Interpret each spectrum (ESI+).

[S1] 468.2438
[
[89.0597, 36];
[111.0442, 134] "C6H7O2+";
[129.0548, 69] "C6H9O3+";
[155.0704, 544] "C8H11O3+";
[173.0809, 648] "C8H13O4+";
[199.0963, 56] "C10H15O4+";
[217.1071, 999] "C10H17O5+";
[261.1337, 133] "C12H21O6+";
[304.1694, 33];
[323.1701, 60] "C14H27O8+ (C6H11NO3 lost)";
[345.1551, 72];
[389.1807, 61] "C18H29O9+ (C2H9NO2 lost)";
[433.2065, 420] "C20H33O10+ (H2O + NH3 lost)"
]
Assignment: Likely formula C20H34O11 ([M+NH4]+, ion C20H38NO11+). Confidence 0.96. RT = 833 s.
Ranked candidates for C20H34O11 [M+NH4]+: O=C(O)CCCCC(=O)OCCOCCOCCOCCOC(=O)CCCCC(=O)O: 0.07 | O=C(CCCCC(=O)OCCOCCOC(=O)CCCCC(=O)OCCO)OCCO (in silico): 0.05 | none of these: 0.88

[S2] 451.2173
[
[83.0493, 30];
[89.0597, 39];
[101.0598, 55] "C5H9O2+";
[111.0442, 172] "C6H7O2+";
[129.0547, 88] "C6H9O3+";
[155.0703, 767] "C8H11O3+";
[173.0810, 905] "C8H13O4+";
[199.0968, 75] "C10H15O4+";
[217.1072, 999] "C10H17O5+";
[261.1334, 135] "C12H21O6+ (C8H14O5 lost)";
[345.1541, 39];
[389.1803, 92] "C18H29O9+ (C2H6O2 lost)";
[433.2068, 363] "C20H33O10+ (H2O lost)"
]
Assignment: Likely formula C20H34O11 ([M+H]+, ion C20H35O11+). Confidence 0.98. RT = 837 s.
Ranked candidates for C20H34O11 [M+H]+: O=C(O)CCCCC(=O)OCCOCCOC(=O)CCCCC(=O)OCCOCCO (in silico): 0.08 | O=C(CCCCC(=O)OCCOCCOC(=O)CCCCC(=O)OCCO)OCCO (in silico): 0.06 | none of these: 0.86

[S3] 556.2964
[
[89.0596, 31];
[111.0440, 114] "C6H7O2+";
[129.0544, 54] "C6H9O3+";
[155.0704, 778] "C8H11O3+";
[173.0810, 414] "C8H13O4+";
[199.0965, 56] "C10H15O4+";
[215.0612, 171];
[217.1072, 999] "C10H17O5+";
[261.1334, 290] "C12H21O6+";
[304.1620, 52];
[323.1701, 82] "C14H27O8+";
[389.1795, 69];
[433.2069, 736];
[477.2320, 94]
]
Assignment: Likely formula C24H42O13 ([M+NH4]+, ion C24H46NO13+). Likely class: Carboxylic acids and derivatives. Confidence 0.95. RT = 857 s.
Ranked candidates for C24H42O13 [M+NH4]+: O=C(CCCCC(=O)OCCOCCOC(=O)CCCCC(=O)OCCOCCO)OCCOCCO (in silico): 0.18 | none of these: 0.82

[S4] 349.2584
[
[71.0856, 69] "C5H11+";
[81.0699, 104] "C6H9+";
[85.1013, 216] "C6H13+";
[93.0698, 79] "C7H9+";
[95.0855, 183] "C7H11+";
[97.1012, 52] "C7H13+";
[99.0804, 74] "C6H11O+";
[105.0700, 45] "C8H9+";
[107.0855, 53] "C8H11+";
[113.0961, 426] "C7H13O+";
[119.0852, 56] "C9H11+";
[121.1012, 223] "C9H13+";
[125.0963, 47] "C8H13O+";
[139.1119, 260] "C9H15O+";
[141.1273, 67] "C9H17O+";
[147.1167, 79] "C11H15+";
[149.0238, 42];
[149.0961, 46] "C10H13O+";
[153.1270, 41] "C10H17O+ (C8H20O5 lost)";
[155.1065, 51] "C9H15O2+ (C9H22O4 lost)";
[157.1224, 82] "C9H17O2+ (C9H20O4 lost)";
[161.1326, 48] "C12H17+ (C6H20O6 lost)";
[163.1121, 61] "C11H15O+ (C7H22O5 lost)";
[165.1273, 145] "C11H17O+ (C7H20O5 lost)";
[167.1067, 62] "C10H15O2+ (C8H22O4 lost)";
[169.1225, 46] "C10H17O2+ (C8H20O4 lost)";
[183.1387, 76] "C11H19O2+ (C7H18O4 lost)";
[185.1173, 107] "C10H17O3+ (C8H20O3 lost)";
[189.1124, 68] "C9H17O4+ (C9H20O2 lost)";
[203.1278, 117] "C10H19O4+ (C8H18O2 lost)";
[211.1328, 85];
[259.2051, 64] "C18H27O+ (H10O5 lost)";
[277.2162, 601] "C18H29O2+ (H8O4 lost)";
[295.2270, 999] "C18H31O3+ (3 H2O lost)";
[304.1754, 70];
[313.2366, 134] "C18H33O4+ (2 H2O lost)"
]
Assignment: Likely formula C18H36O6 ([M+H]+, ion C18H37O6+). Confidence 0.96. RT = 901 s.
Ranked candidates for C18H36O6 [M+H]+: 9,10,12,13-Tetrahydroxyoctadecanoic acid, CCCCCC(O)C(O)CC(O)C(O)CCCCCCCC(=O)O: 0.34 | Tetrasclerol E, CCCC(O)C(O)CCC(O)C(O)CCCCCCCCC(=O)O: 0.06 | none of these: 0.60

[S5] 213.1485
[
[55.0546, 175] "C4H7+ (C8H14O3 lost)";
[57.0703, 199] "C4H9+ (C8H12O3 lost)";
[69.0700, 383] "C5H9+ (C7H12O3 lost)";
[71.0857, 80] "C5H11+ (C7H10O3 lost)";
[81.0700, 144] "C6H9+ (C6H12O3 lost)";
[83.0857, 300] "C6H11+ (C6H10O3 lost)";
[85.0649, 85] "C5H9O+ (C7H12O2 lost)";
[85.1013, 66] "C6H13+ (C6H8O3 lost)";
[93.0699, 132] "C7H9+ (C5H12O3 lost)";
[95.0857, 177] "C7H11+ (C5H10O3 lost)";
[97.0649, 94] "C6H9O+ (C6H12O2 lost)";
[97.1014, 337] "C7H13+ (C5H8O3 lost)";
[99.0805, 71] "C6H11O+ (C6H10O2 lost)";
[107.0856, 175] "C8H11+ (C4H10O3 lost)";
[109.1013, 230] "C8H13+ (C4H8O3 lost)";
[111.0806, 163] "C7H11O+ (C5H10O2 lost)";
[111.1169, 150] "C8H15+ (C4H6O3 lost)";
[115.0755, 84] "C6H11O2+ (C6H10O lost)";
[119.0855, 86];
[121.1012, 219] "C9H13+ (C3H8O3 lost)";
[125.0962, 115] "C8H13O+ (C4H8O2 lost)";
[135.0803, 70] "C9H11O+ (C3H10O2 lost)";
[135.1169, 223] "C10H15+ (C2H6O3 lost)";
[137.0963, 183] "C9H13O+ (C3H8O2 lost)";
[137.1324, 86] "C10H17+ (C2H4O3 lost)";
[139.0754, 251] "C8H11O2+ (C4H10O lost)";
[139.1119, 107] "C9H15O+ (C3H6O2 lost)";
[149.1328, 128];
[153.0910, 162] "C9H13O2+ (C3H8O lost)";
[167.1069, 99];
[167.1432, 114];
[177.1276, 162] "C12H17O+ (2 H2O lost)";
[177.1641, 168];
[195.1383, 468] "C12H19O2+ (H2O lost)";
[195.1749, 198];
[213.1464, 999] "precursor"
]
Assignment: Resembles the [M+H-H2O]+ spectrum of 12-Hydroxy lauric acid (O=C(O)CCCCCCCCCCCO, m/z 199.1693); the precursor differs by +O -H2. (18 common, 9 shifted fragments) Ion formula C12H21O3+. Treat the relationship as a lead only. RT = 913 s

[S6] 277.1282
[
[129.0184, 50] "C5H5O4+ (C7H16O3 lost)";
[133.0496, 147] "C5H9O4+ (C7H12O3 lost)";
[157.0497, 999] "C7H9O4+ (C5H12O3 lost)";
[179.1067, 34];
[203.0916, 81] "C9H15O5+ (C3H6O2 lost)";
[235.1693, 225]
]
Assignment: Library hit: Triethyl citrate; C12H20O7; [M+H]+; CCOC(=O)CC(O)(CC(=O)OCC)C(=O)OCC. RT = 916 s

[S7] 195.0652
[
[89.0597, 156];
[95.0855, 30];
[107.0855, 33];
[121.1013, 57];
[133.0859, 65];
[135.1168, 47];
[149.1326, 35];
[163.0390, 999] "C9H7O3+ (CH4O lost)";
[163.0750, 35];
[177.1271, 33];
[177.1638, 130]
]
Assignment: Likely formula C10H10O4 ([M+H]+, ion C10H11O4+). Likely class: Benzene and substituted derivatives. Confidence 0.97. RT = 921 s.
Ranked candidates for C10H10O4 [M+H]+: Dimethyl phthalate, COC(=O)c1ccccc1C(=O)OC: 0.30 | none of these: 0.70

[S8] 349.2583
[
[67.0543, 49] "C5H7+";
[69.0700, 56] "C5H9+";
[79.0546, 43] "C6H7+";
[81.0698, 49] "C6H9+";
[85.1013, 140] "C6H13+";
[93.0701, 52] "C7H9+";
[95.0855, 108] "C7H11+";
[97.1014, 58] "C7H13+";
[100.8954, 40];
[113.0961, 377] "C7H13O+";
[121.1013, 113] "C9H13+";
[139.1120, 152] "C9H15O+";
[141.1276, 51] "C9H17O+";
[147.1166, 77] "C11H15+";
[149.0963, 59] "C10H13O+";
[157.1230, 60] "C9H17O2+ (C9H20O4 lost)";
[165.1275, 160] "C11H17O+ (C7H20O5 lost)";
[167.1067, 70] "C10H15O2+ (C8H22O4 lost)";
[183.1381, 50] "C11H19O2+ (C7H18O4 lost)";
[185.1174, 68] "C10H17O3+ (C8H20O3 lost)";
[189.8145, 49];
[203.1278, 67] "C10H19O4+ (C8H18O2 lost)";
[259.2065, 72] "C18H27O+ (H10O5 lost)";
[277.2164, 467] "C18H29O2+ (H8O4 lost)";
[295.2269, 999] "C18H31O3+ (3 H2O lost)";
[313.2368, 200] "C18H33O4+ (2 H2O lost)"
]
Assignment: Likely formula C18H36O6 ([M+H]+, ion C18H37O6+). Confidence 0.95. RT = 923 s.
Ranked candidates for C18H36O6 [M+H]+: 9,10,12,13-Tetrahydroxyoctadecanoic acid, CCCCCC(O)C(O)CC(O)C(O)CCCCCCCC(=O)O: 0.34 | Tetrasclerol E, CCCC(O)C(O)CCC(O)C(O)CCCCCCCCC(=O)O: 0.06 | none of these: 0.60

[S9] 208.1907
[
[57.0702, 128] "C4H9+ (C6H17NO3 lost)";
[59.0494, 999] "C3H7O+ (C7H19NO2 lost)";
[73.0286, 49] "C3H5O2+ (C7H21NO lost)";
[101.0597, 36];
[107.0704, 90] "C4H11O3+ (C6H15N lost)";
[115.1118, 368] "C7H15O+ (C3H11NO2 lost)";
[139.9045, 31];
[184.9890, 83];
[190.1677, 44];
[191.1645, 163] "C10H23O3+ (NH3 lost)"
]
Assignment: Likely formula C10H22O3 ([M+NH4]+, ion C10H26NO3+). Confidence 0.98. RT = 926 s.
Ranked candidates for C10H22O3 [M+NH4]+: 1-(1-butoxypropan-2-yloxy)propan-2-ol, CCCCOCC(C)OCC(C)O: 0.12 | none of these: 0.88

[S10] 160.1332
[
[55.0546, 86] "C4H7+ (C4H11NO2 lost)";
[56.8959, 33];
[57.0337, 43] "C3H5O+ (C5H13NO lost)";
[60.0447, 64];
[67.0544, 53] "C5H7+ (C3H11NO2 lost)";
[69.0334, 45] "C4H5O+ (C4H13NO lost)";
[69.9516, 41];
[72.9373, 50];
[80.9229, 41];
[81.0700, 47] "C6H9+ (C2H9NO2 lost)";
[82.0733, 48];
[83.0856, 175] "C6H11+ (C2H7NO2 lost)";
[85.0650, 49] "C5H9O+ (C3H9NO lost)";
[89.0598, 52];
[90.9477, 73];
[96.0889, 105];
[97.1013, 690] "C7H13+ (CH5NO2 lost)";
[97.9733, 43];
[99.0804, 56] "C6H11O+ (C2H7NO lost)";
[104.0347, 34];
[107.0855, 96] "C8H11+ (2 H2O + NH3 lost)";
[108.9583, 41];
[113.9637, 587];
[114.0916, 75];
[114.0998, 45];
[125.0602, 48];
[125.0962, 999] "C8H13O+ (H2O + NH3 lost)";
[131.9743, 660];
[137.0393, 77];
[142.0945, 47];
[143.1068, 849] "C8H15O2+ (NH3 lost)"
]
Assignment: Composition C8H18NO2+; not identified further. Confidence 1.00. RT = 943 s

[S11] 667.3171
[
[111.0441, 112] "C6H7O2+";
[129.0546, 51] "C6H9O3+";
[155.0704, 999] "C8H11O3+";
[173.0811, 539] "C8H13O4+";
[199.0967, 40];
[217.1071, 589] "C10H17O5+";
[219.8005, 46];
[261.1332, 95] "C12H21O6+";
[359.0276, 37];
[389.1805, 150] "C18H29O9+";
[433.2072, 415] "C20H33O10+";
[605.2805, 51] "C28H45O14+ (C2H6O2 lost)";
[649.3066, 196] "C30H49O15+ (H2O lost)"
]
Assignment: Likely formula C30H50O16 ([M+H]+, ion C30H51O16+). Confidence 0.95. RT = 948 s

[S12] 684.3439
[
[103.8955, 49];
[111.0440, 149] "C6H7O2+";
[129.0548, 62] "C6H9O3+";
[155.0704, 999] "C8H11O3+";
[157.8422, 42];
[173.0810, 762] "C8H13O4+";
[199.0966, 93] "C10H15O4+";
[217.1072, 857] "C10H17O5+";
[235.9047, 49];
[261.1335, 151] "C12H21O6+";
[304.1685, 72];
[313.2427, 47];
[341.3554, 45];
[389.1808, 222] "C18H29O9+";
[433.2067, 623] "C20H33O10+";
[605.2794, 58] "C28H45O14+ (C2H9NO2 lost)";
[608.9717, 47];
[649.3066, 244] "C30H49O15+ (H2O + NH3 lost)";
[667.5934, 48]
]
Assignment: Likely formula C30H50O16 ([M+NH4]+, ion C30H54NO16+). Confidence 0.94. RT = 950 s

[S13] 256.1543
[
[50.9515, 48];
[57.9551, 55];
[59.0494, 320] "C3H7O+ (C10H15NO3 lost)";
[90.9293, 64];
[105.0336, 245] "C7H5O+ (C6H17NO3 lost)";
[112.9533, 60];
[117.0908, 68] "C6H13O2+ (C7H9NO2 lost)";
[163.0754, 999] "C10H11O2+ (C3H11NO2 lost)";
[189.9365, 58];
[207.0654, 56];
[239.1276, 118] "C13H19O4+ (NH3 lost)"
]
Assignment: Likely formula C13H18O4 ([M+NH4]+, ion C13H22NO4+). Confidence 0.96. RT = 967 s.
Ranked candidates for C13H18O4 [M+NH4]+: 1-(2-hydroxypropoxy)propan-2-yl benzoate, CC(O)COCC(C)OC(=O)c1ccccc1: 0.13 | 1-(1-hydroxypropan-2-yloxy)propan-2-yl benzoate, CC(CO)OCC(C)OC(=O)c1ccccc1: 0.10 | 2-(2-hydroxypropoxy)propyl benzoate, CC(O)COC(C)COC(=O)c1ccccc1: 0.04 | 2-(1-hydroxypropan-2-yloxy)propyl benzoate, CC(CO)OC(C)COC(=O)c1ccccc1: 0.03 | none of these: 0.70

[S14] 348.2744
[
[65.9591, 35];
[69.9356, 43];
[79.9301, 36];
[95.0854, 77] "C7H11+";
[113.0960, 82] "C7H13O+";
[121.1012, 102] "C9H13+";
[139.1117, 115] "C9H15O+";
[147.1170, 47] "C11H15+";
[154.8286, 38];
[171.9276, 37];
[183.1383, 60] "C11H19O2+ (C7H19NO3 lost)";
[192.1855, 37];
[203.1278, 136] "C10H19O4+ (C8H19NO lost)";
[215.8746, 40];
[217.0634, 41];
[229.0898, 45];
[248.0401, 43];
[277.2171, 317] "C18H29O2+ (H9NO3 lost)";
[295.2270, 999] "C18H31O3+ (2 H2O + NH3 lost)";
[331.1844, 52]
]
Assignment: Likely formula C18H34O5 ([M+NH4]+, ion C18H38NO5+). Likely class: Fatty Acyls. Confidence 0.93. RT = 999 s

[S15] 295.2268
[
[67.0544, 43] "C5H7+";
[69.0701, 23] "C5H9+";
[71.0856, 70] "C5H11+";
[79.0543, 30] "C6H7+";
[81.0700, 43] "C6H9+";
[83.0855, 30] "C6H11+";
[85.1014, 22] "C6H13+";
[93.0700, 50] "C7H9+";
[95.0492, 28] "C6H7O+";
[95.0856, 58] "C7H11+";
[97.1010, 29] "C7H13+ (C11H18O3 lost)";
[99.0806, 111] "C6H11O+ (C12H20O2 lost)";
[107.0857, 37] "C8H11+ (C10H20O3 lost)";
[109.1012, 49] "C8H13+ (C10H18O3 lost)";
[113.0962, 28] "C7H13O+ (C11H18O2 lost)";
[119.0857, 21] "C9H11+ (C9H20O3 lost)";
[121.1012, 56] "C9H13+ (C9H18O3 lost)";
[123.1168, 25] "C9H15+ (C9H16O3 lost)";
[135.1172, 20] "C10H15+ (C8H16O3 lost)";
[137.0964, 33] "C9H13O+ (C9H18O2 lost)";
[145.1013, 19];
[147.1169, 24] "C11H15+ (C7H16O3 lost)";
[151.1118, 108] "C10H15O+ (C8H16O2 lost)";
[161.1326, 34] "C12H17+ (C6H14O3 lost)";
[163.1116, 46] "C11H15O+ (C7H16O2 lost)";
[163.1473, 20];
[165.1275, 34] "C11H17O+ (C7H14O2 lost)";
[179.1432, 40] "C12H19O+ (C6H12O2 lost)";
[189.1124, 22];
[221.1539, 36] "C14H21O2+ (C4H10O lost)";
[277.2165, 490] "C18H29O2+ (H2O lost)";
[295.2270, 999] "precursor"
]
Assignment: Composition C18H31O3+; not identified further. Confidence 1.00. RT = 1000 s

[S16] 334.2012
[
[60.9970, 51];
[79.0004, 70];
[135.0805, 999] "C9H11O+ (C10H17NO3 lost)";
[215.8501, 353];
[269.8565, 74];
[299.0623, 139];
[304.1674, 164] "C18H24O4+•"
]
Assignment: Composition C19H28NO4+; not identified further. Confidence 1.00. RT = 1007 s

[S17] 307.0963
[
[51.0735, 23];
[121.0285, 646] "C7H5O2+ (C12H10O2 lost)";
[159.0807, 64] "C11H11O+ (C8H4O3 lost)";
[213.0546, 319] "C13H9O3+ (C6H6O lost)";
[221.7513, 36];
[221.7615, 29];
[307.0966, 999] "precursor"
]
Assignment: Composition C19H15O4+; not identified further. Confidence 0.99. RT = 1020 s

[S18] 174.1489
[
[60.0448, 40];
[69.0699, 202] "C5H9+ (C4H11NO2 lost)";
[71.9191, 42];
[81.0700, 124] "C6H9+ (C3H11NO2 lost)";
[93.0700, 89] "C7H9+ (C2H11NO2 lost)";
[95.0856, 99] "C7H11+ (C2H9NO2 lost)";
[96.0890, 75];
[97.0649, 199] "C6H9O+ (C3H11NO lost)";
[97.1014, 144] "C7H13+ (C2H7NO2 lost)";
[110.1049, 59];
[111.0805, 87] "C7H11O+ (C2H9NO lost)";
[111.1169, 169] "C8H15+ (CH5NO2 lost)";
[115.0756, 77] "C6H11O2+ (C3H9N lost)";
[120.0237, 99];
[121.1012, 214] "C9H13+ (2 H2O + NH3 lost)";
[128.1153, 49];
[139.0755, 164];
[139.1118, 999] "C9H15O+ (H2O + NH3 lost)";
[139.9924, 49];
[150.9689, 111];
[155.9739, 56];
[157.0859, 95];
[157.1224, 415] "C9H17O2+ (NH3 lost)"
]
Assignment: Likely formula C9H16O2 ([M+NH4]+, ion C9H20NO2+). Confidence 0.97. RT = 1046 s.
Ranked candidates for C9H16O2 [M+NH4]+: -Nonanolactone, CCCCCC1CCC(=O)O1: 0.19 | 3-Methyl-4-octanolide, CCCCC1OC(=O)CC1C: 0.11 | 6-methyl-6-propyloxan-2-one, CCCC1(C)CCCC(=O)O1: 0.07 | 6,6-diethyloxan-2-one, CCC1(CC)CCCC(=O)O1: 0.06 | 4-methyl-4-pentyloxetan-2-one, CCCCCC1(C)CC(=O)O1: 0.04 | none of these: 0.53

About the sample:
Mass spectrometer: Q Exactive HF
Study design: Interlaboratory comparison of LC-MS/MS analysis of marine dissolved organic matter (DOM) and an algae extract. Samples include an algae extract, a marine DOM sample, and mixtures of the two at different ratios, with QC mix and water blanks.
Run details: method: positive mode LC-MS/MS, Q Exactive HF; run type: blank
Data set: DOM Interlab-LCMS 2021 - Lab24
Accession: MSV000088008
